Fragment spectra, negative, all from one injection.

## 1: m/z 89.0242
main peaks (15-100%): 43.0189 [C2H3O- (loss of CH2O2)] 89.0243 [C3H5O3- precursor] | other peaks (0-15%): 41.0031 [C2HO- (loss of CH4O2)] 59.0137 [C2H3O2- (loss of CH2O)] 71.0135 [C3H3O2- (loss of H2O)] 75.0892 82.0147
Result: Composition C3H5O3-; not identified further. Observed at 351 s. Collision energy 30.

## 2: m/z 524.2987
main peaks (15-100%): 152.9955 [C3H6O5P-] 437.2662 [C21H42O7P- (loss of C3H5NO2)] 464.3134 | other peaks (0-15%): 78.9589 [O3P-] 168.0428 171.0058 224.0688 [C7H15NO5P-] 239.2379 375.2300 438.2691 456.3203 465.3175
Result: Composition C24H47NO9P-; not identified further. Likely class: Glycerophospholipids. Observed at 350 s. Collision energy 30.

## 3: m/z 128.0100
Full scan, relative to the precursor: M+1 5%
main peaks (15-100%): 41.9985 [CNO- (loss of C2H2N2O2)] 84.9385 128.0099 [C3H2N3O3- precursor] | other peaks (0-15%): 44.9981 85.0042 [C2HN2O2- (loss of HNCO)] 85.0293
Result: Composition C3H2N3O3-; not identified further. Observed at 362 s. Collision energy 30.

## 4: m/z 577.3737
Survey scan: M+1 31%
main peaks (15-100%): 577.3737 [C33H53O8- precursor] | other peaks (0-15%): 75.0086 [C2H3O3-] 85.0295 [C4H5O2-] 113.0242 [C5H5O3-] 116.9285 129.0193 [C5H5O4-] 152.9960 157.0140 [C6H5O5-] 160.8420 175.0244 [C6H7O6-] 180.8904 249.0618 [C9H13O8-] 279.2323 [C18H31O2-] 283.2442 297.2428 [C18H33O3-] 327.2339 509.3582 559.3636 [C33H51O7- (loss of H2O)]
Result: Likely formula C33H54O8 ([M-H]-, ion C33H53O8-). Likely class: Steroids and steroid derivatives. Observed at 349 s. Collision energy 30.
Possible structures for C33H54O8 [M-H]- (probability): 0.05 CC(C)CC(=O)CC(C)C1CCC2C3CCC4CC(OC5OC(C(=O)O)C(O)C(O)C5O)CCC4(C)C3CCC12C; 0.05 CC(CCCC(C)(C)O)C1CCC2C3CC=C4CC(OC5OC(C(=O)O)C(O)C(O)C5O)CCC4(C)C3CCC12C (in silico); 0.90 something else

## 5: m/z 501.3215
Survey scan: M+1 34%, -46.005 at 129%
main peaks (15-100%): 455.3158 [C29H43O4- (loss of CH2O2)] 501.3256 [C30H45O6- precursor] | other peaks (0-15%): 72.9932 75.0088 [C2H3O3-] 85.0296 [C4H5O2-] 113.0243 [C5H5O3-] 116.9285 125.8727 130.8294 193.0353 203.7584 250.8415 328.7042 455.2296 456.3187
Result: Composition C30H45O6-; not identified further. Observed at 346 s. Collision energy 30.

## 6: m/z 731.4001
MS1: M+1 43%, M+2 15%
main peaks (15-100%): 85.0293 [C4H5O2-] 113.0242 [C5H5O3-] 116.9283 175.0245 [C6H7O6-] 255.2327 [C16H31O2-] 523.3419 [C33H47O5-] 540.3442 [C33H48O6-•] 555.3676 [C34H51O6-] | other peaks (0-15%): 87.0085 [C3H3O3-] 95.0137 [C5H3O2-] 99.0086 [C4H3O3-] 99.9257 103.0034 [C3H3O4-] 117.0191 [C4H5O4-] 129.0192 [C5H5O4-] 182.0580 281.2475 [C18H33O2-] 491.3148 [C32H43O4-] 539.3352 [C33H47O6-] 554.3594 [C34H50O6-•] 556.3707 731.3895
Result: Likely formula C40H60O12 ([M-H]-, ion C40H59O12-). Observed at 355 s. Collision energy 30.

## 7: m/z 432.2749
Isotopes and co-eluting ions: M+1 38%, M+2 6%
main peaks (15-100%): 102.0559 [C4H8NO2-] 128.0351 [C5H6NO3-] 146.0455 [C5H8NO4-] 303.2323 [C20H31O2-] 388.2846 [C24H38NO3- (loss of CO2)] | other peaks (0-15%): 84.0455 [C4H6NO-] 152.9961 212.7888 230.0795 259.2432 [C19H31-] 270.2016 338.1222 414.2629
Result: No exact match. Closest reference: Glu-DCA, CC(CCC(=O)NC(CCC(=O)O)C(=O)O)C1CCC2C3CCC4CC(O)CCC4(C)C3CC(O)C12C ([M-H]- 520.3280), shifted by -88.0524 (-C4H8O2). (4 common, 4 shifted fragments) So [M-H]- of C25H39NO5. The formula is firmer than the structure. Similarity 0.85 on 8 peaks. Observed at 353 s. Collision energy 30.

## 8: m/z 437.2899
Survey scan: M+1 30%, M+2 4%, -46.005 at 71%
main peaks (15-100%): 152.9956 391.2843 [C24H39O4- (loss of CH2O2)] | other peaks (0-15%): 78.9589 312.2366 392.2889 393.2018
Result: Composition C25H41O6-; not identified further. Likely class: Steroids and steroid derivatives. Observed at 346 s. Collision energy 30.

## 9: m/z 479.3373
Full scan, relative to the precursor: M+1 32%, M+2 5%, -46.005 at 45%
main peaks (15-100%): 255.2330 [C16H31O2-] 283.2641 [C18H35O2-] 433.3315 [C27H45O4- (loss of CH2O2)] | other peaks (0-15%): 78.9591 96.9602 113.0243 [C5H5O3-] 115.0763 162.8392 178.2082 202.1892 282.2523 303.2330 [C20H31O2-] 363.3270 381.3392 434.3357
Result: Ion formula probably C28H47O6-. Observed at 354 s. Collision energy 30.

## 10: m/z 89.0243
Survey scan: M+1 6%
main peaks (15-100%): 43.0189 [C2H3O- (loss of CH2O2)] 89.0242 [C3H5O3- precursor] | other peaks (0-15%): 41.0033 [C2HO- (loss of CH4O2)] 49.9969 59.0138 [C2H3O2- (loss of CH2O)] 67.0737 71.0137 [C3H3O2- (loss of H2O)]
Result: Composition C3H5O3-; not identified further. Observed at 347 s. Collision energy 30.

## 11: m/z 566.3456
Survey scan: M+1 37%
main peaks (15-100%): 281.2480 [C18H33O2-] 506.3241 [C25H49NO7P- (loss of C2H4O2)] | other peaks (0-15%): 100.9337 116.9283 117.9289 152.9952 162.8385 168.0429 180.8900 181.8904 182.8880 224.0690 [C7H15NO5P-] 242.0794 282.2511 324.2548 486.2747 507.3254 566.3436 [C27H53NO9P- precursor]
Result: Level 3: LPC 18:1 | C26H52NO7P | [M+HCOO]-. Observed at 351 s. Collision energy 30.

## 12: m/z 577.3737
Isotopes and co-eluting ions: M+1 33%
main peaks (15-100%): 577.3732 [C33H53O8- precursor] | other peaks (0-15%): 75.0087 [C2H3O3-] 85.0293 [C4H5O2-] 100.9335 113.0242 [C5H5O3-] 116.9284 157.0141 [C6H5O5-] 509.3601 559.3615 [C33H51O7- (loss of H2O)]
Result: Likely formula C33H54O8 ([M-H]-, ion C33H53O8-). Likely class: Steroids and steroid derivatives. Observed at 361 s. Collision energy 30.
Possible structures for C33H54O8 [M-H]- (probability): 0.05 CC(C)CC(=O)CC(C)C1CCC2C3CCC4CC(OC5OC(C(=O)O)C(O)C(O)C5O)CCC4(C)C3CCC12C; 0.05 CC(CCCC(C)(C)O)C1CCC2C3CC=C4CC(OC5OC(C(=O)O)C(O)C(O)C5O)CCC4(C)C3CCC12C (in silico); 0.90 something else

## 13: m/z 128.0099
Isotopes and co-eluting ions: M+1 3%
main peaks (15-100%): 41.9985 [CNO- (loss of C2H2N2O2)] 84.9385 128.0099 [C3H2N3O3- precursor] | other peaks (0-15%): 85.0042 [C2HN2O2- (loss of HNCO)] 85.0295
Result: Composition C3H2N3O3-; not identified further. Observed at 345 s. Collision energy 30.

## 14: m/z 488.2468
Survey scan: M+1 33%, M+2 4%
main peaks (15-100%): 84.0453 [C4H6NO-] 162.0227 [C5H8NO3S-] | other peaks (0-15%): 85.0293 100.9335 116.9282 128.0355 164.8951 229.1953 315.2146
Result: Likely formula C27H39NO5S ([M-H]-, ion C27H38NO5S-). Observed at 344 s. Collision energy 30.
Possible structures for C27H39NO5S [M-H]- (probability): 0.15 CCC=CCC=CCC=CCC=CCC=CCC=CC(CC(=O)O)SCC(NC(C)=O)C(=O)O (in silico); 0.03 CCC=CCC=CCC=CCC=CCC=CC=CC(CCC(=O)O)SCC(NC(C)=O)C(=O)O (in silico); 0.82 something else

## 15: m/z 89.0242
main peaks (15-100%): 89.0243 [C3H5O3- precursor] | other peaks (0-15%): 41.0034 [C2HO- (loss of CH4O2)] 43.0189 [C2H3O- (loss of CH2O2)] 59.0137 [C2H3O2- (loss of CH2O)] 71.0138 [C3H3O2- (loss of H2O)] 87.0089
Result: Composition C3H5O3-; not identified further. Observed at 356 s. Collision energy 30.

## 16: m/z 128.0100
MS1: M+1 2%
main peaks (15-100%): 41.9985 [CNO- (loss of C2H2N2O2)] 84.9386 128.0100 [C3H2N3O3- precursor] | other peaks (0-15%): 44.9981 83.9519 85.0043 [C2HN2O2- (loss of HNCO)] 85.0294 99.9249 107.1068
Result: Composition C3H2N3O3-; not identified further. Observed at 353 s. Collision energy 30.

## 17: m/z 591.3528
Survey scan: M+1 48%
main peaks (15-100%): 113.0243 [C5H5O3-] 415.3208 [C27H43O3-] | other peaks (0-15%): 71.0135 [C3H3O2-] 75.0088 [C2H3O3-] 85.0294 [C4H5O2-] 95.0136 99.0083 [C4H3O3-] 103.0037 117.0197 129.0195 [C5H5O4-] 157.0139 [C6H5O5-] 175.0246 [C6H7O6-] 200.8589 416.3253
Result: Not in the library, but it fragments like Olean-12-en-28-oic acid, 3-(beta-D-glucopyranuronosyloxy)-23-hydroxy-, (3beta,5xi,9xi,18xi)- (CC1(C)CCC2(C(=O)O)CCC3(C)C(=CCC4C5(C)CCC(OC6OC(C(=O)O)C(O)C(O)C6O)C(C)(CO)C5CCC43C)C2C1) offset by -56.0262 = -C3H4O. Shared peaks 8, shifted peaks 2. That gives C33H52O9 ([M-H]-). The link is tentative. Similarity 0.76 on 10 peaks. Observed at 350 s. Collision energy 30.

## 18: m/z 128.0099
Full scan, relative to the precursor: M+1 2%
main peaks (15-100%): 41.9985 [CNO- (loss of C2H2N2O2)] 84.9385 128.0099 [C3H2N3O3- precursor] | other peaks (0-15%): 44.9981 85.0042 [C2HN2O2- (loss of HNCO)] 85.0293
Result: Composition C3H2N3O3-; not identified further. Observed at 357 s. Collision energy 30.

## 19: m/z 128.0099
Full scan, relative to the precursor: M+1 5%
main peaks (15-100%): 41.9985 [CNO- (loss of C2H2N2O2)] 84.9386 128.0099 [C3H2N3O3- precursor] | other peaks (0-15%): 44.9981 83.9520 85.0042 [C2HN2O2- (loss of HNCO)] 85.0294 99.9255 101.0242
Result: Composition C3H2N3O3-; not identified further. Observed at 349 s. Collision energy 30.

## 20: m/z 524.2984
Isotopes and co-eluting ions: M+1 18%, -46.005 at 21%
main peaks (15-100%): 152.9955 [C3H6O5P-] 437.2662 [C21H42O7P- (loss of C3H5NO2)] | other peaks (0-15%): 78.9589 [O3P-] 80.9650 116.9283 171.0056 [C3H8O6P-] 283.2639 [C18H35O2-] 346.1759 438.2686 456.3153 466.3050 478.3597
Result: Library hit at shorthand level: LPS 18:0 | C24H48NO9P | [M-H]-. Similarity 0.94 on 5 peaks. Observed at 346 s. Collision energy 30.

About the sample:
Organism: Mus musculus
Mass spectrometer: Thermo Orbitrap Exploris 120
Study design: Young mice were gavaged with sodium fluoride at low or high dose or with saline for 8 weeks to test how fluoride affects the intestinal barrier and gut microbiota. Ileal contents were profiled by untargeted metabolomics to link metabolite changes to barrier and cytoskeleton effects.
Sample metadata: extract: 80% methanol-water; time: 8 weeks; material: ileal contents; dose: 0 mg/kg; strain: C57BL/6J; treatment: saline control (gavage)
Data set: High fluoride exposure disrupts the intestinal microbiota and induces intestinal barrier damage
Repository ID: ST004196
